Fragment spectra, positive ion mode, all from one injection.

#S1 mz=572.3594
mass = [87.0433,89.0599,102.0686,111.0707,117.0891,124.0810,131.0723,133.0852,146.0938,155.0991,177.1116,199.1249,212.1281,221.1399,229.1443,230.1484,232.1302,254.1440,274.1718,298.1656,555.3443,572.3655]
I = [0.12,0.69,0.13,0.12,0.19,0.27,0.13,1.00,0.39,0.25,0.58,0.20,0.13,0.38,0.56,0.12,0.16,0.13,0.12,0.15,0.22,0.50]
label = ["C4H7O2+","C4H9O2+","","","","","","","","","C8H17O4+","","C11H18NO3+","C13H19NO2+•","C12H21O4+","","","","C21H22+•","C15H24NO5+","","C26H54NO12+ (precursor)"]
-> Ion formula C26H54NO12+; adduct and structure open. Eluted at 4.2 min.

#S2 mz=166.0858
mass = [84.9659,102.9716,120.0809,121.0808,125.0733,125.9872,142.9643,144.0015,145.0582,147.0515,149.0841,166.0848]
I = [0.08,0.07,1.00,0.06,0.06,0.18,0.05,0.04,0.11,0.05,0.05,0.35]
label = ["","","C8H10N+ (loss of CH2O2)","","","","","","","","","C9H12NO2+ (precursor)"]
-> Likely formula C9H11NO2 ([M+H]+, ion C9H12NO2+). Eluted at 0.7 min.
Candidates for C9H11NO2 [M+H]+, with the chance of each: Atrolactamide, CC(O)(C(N)=O)c1ccccc1 (0.10) | none of these (0.90)

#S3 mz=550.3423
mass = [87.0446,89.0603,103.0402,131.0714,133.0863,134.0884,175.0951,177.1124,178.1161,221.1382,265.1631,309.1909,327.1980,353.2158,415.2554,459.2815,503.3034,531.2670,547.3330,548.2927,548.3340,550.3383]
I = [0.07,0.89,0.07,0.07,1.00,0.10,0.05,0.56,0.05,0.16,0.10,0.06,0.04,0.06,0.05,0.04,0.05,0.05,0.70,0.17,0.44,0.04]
label = ["C4H7O2+","C4H9O2+","","","","","C8H15O4+","C8H17O4+","","C10H21O5+","C12H25O6+","","","","","","C22H47O12+ (loss of CH5NO)","","","","",""]
-> Likely formula C23H48O13 ([M+NH4]+, ion C23H52NO13+). Class: Organooxygen compounds. Eluted at 3.0 min.
Candidates for C23H48O13 [M+NH4]+, with the chance of each: OCCOCCOCCOCCOCCOCCOCCOCCOCCOCCOCCOCO (in silico) (0.06) | OCCOCCOCCOCCOCCOCCOCCOCCOCCOCCOCC(O)CO (in silico) (0.05) | none of these (0.89)

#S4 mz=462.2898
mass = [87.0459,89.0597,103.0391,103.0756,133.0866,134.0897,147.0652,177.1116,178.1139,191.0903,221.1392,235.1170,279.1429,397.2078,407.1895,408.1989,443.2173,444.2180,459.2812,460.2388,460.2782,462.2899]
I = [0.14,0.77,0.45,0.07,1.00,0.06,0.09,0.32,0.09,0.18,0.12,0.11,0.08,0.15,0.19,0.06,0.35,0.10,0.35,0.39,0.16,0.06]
label = ["","C4H9O2+","C4H7O3+","C5H11O2+","","","C6H11O4+","C8H17O4+","","C8H15O5+","C10H21O5+","C10H19O6+","","","","","","","","","","C19H44NO11+ (precursor)"]
-> Likely formula C19H40O11 ([M+NH4]+, ion C19H44NO11+). Eluted at 2.8 min.
Candidates for C19H40O11 [M+NH4]+, with the chance of each: OCCOCCOCCOCCOCCOCCOCCOCCOCCOCO (0.28) | COC(O)COCCOCCOCCOCCOCCOCCOCCOCCO (0.04) | OCCOCCOCCOCCOCCOCCOCCOCCOCC(O)CO (in silico) (0.03) | none of these (0.65)

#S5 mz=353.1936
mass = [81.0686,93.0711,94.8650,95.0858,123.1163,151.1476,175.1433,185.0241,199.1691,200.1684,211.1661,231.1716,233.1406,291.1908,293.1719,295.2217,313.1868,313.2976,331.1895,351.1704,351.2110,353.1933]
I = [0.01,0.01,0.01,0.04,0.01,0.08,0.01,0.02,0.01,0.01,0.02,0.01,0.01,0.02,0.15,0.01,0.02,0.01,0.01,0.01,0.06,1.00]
label = ["","","","C7H11+","C9H15+","C11H19+","","","C12H23O2+ (loss of C5H7NaO4)","","C11H24NaO2+ (loss of C6H6O4)","C14H24NaO+ (loss of C3H6O5)","","C16H28NaO3+ (loss of CH2O3)","C15H26NaO4+ (loss of C2H4O2)","","","","","","","C17H30NaO6+ (precursor)"]
-> Likely formula C17H30O6 ([M+Na]+, ion C17H30NaO6+). Eluted at 5.6 min.
Candidates for C17H30O6 [M+Na]+, with the chance of each: (3,7-diacetyloxy-2,8-dimethylnonan-5-yl) acetate, CC(=O)OC(CC(OC(C)=O)C(C)C)CC(OC(C)=O)C(C)C (0.11) | 2,2-bis(acetyloxymethyl)nonyl acetate, CCCCCCCC(COC(C)=O)(COC(C)=O)COC(C)=O (0.11) | none of these (0.78)

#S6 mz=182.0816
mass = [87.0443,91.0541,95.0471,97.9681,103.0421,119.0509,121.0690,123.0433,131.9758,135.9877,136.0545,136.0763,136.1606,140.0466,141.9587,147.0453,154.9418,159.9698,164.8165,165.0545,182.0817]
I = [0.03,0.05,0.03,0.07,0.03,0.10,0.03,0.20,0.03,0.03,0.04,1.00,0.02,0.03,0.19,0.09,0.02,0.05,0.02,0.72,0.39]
label = ["","C7H7+ (loss of C2H5NO3)","","","","","","C7H7O2+ (loss of C2H5NO)","","","","C8H10NO+ (loss of CH2O2)","","","","","","","","C9H9O3+ (loss of NH3)","C9H12NO3+ (precursor)"]
-> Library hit: Tyrosine; C9H11NO3; [M+H]+; C(c1ccc(O)cc1)C(N)C(=O)O. Compound class: Carboxylic acids and derivatives. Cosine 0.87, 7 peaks. Eluted at 0.5 min.

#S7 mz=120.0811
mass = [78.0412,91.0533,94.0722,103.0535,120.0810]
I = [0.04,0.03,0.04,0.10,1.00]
label = ["","C7H7+ (loss of CH3N)","","C8H7+ (loss of NH3)","C8H10N+ (precursor)"]
-> Ion formula C8H10N+; adduct and structure open. Eluted at 0.8 min.

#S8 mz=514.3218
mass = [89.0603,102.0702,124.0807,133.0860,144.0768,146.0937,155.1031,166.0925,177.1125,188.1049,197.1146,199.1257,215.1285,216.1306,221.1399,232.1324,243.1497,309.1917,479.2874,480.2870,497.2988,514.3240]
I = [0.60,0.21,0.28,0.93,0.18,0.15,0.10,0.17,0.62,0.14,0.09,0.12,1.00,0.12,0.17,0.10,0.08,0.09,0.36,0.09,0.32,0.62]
label = ["C4H9O2+","","","","","","","","C8H17O4+","","","","C11H19O4+","","C13H19NO2+•","C14H18NO2+","","C14H29O7+","","","","C23H48NO11+ (precursor)"]
-> Likely formula C23H44O11 ([M+NH4]+, ion C23H48NO11+). Eluted at 3.9 min.
Candidates for C23H44O11 [M+NH4]+, with the chance of each: O=C(O)CCCCCCCC(=O)OCCOCCOCCOCCOCCOCCOCCO (in silico) (0.18) | none of these (0.82)

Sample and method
Sample origin: Homo sapiens
Instrument: maXis impact HD
Sample: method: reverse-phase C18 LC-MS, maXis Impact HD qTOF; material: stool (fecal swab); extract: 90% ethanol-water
Project: American Gut Phase 1 - Metabolomics
Repository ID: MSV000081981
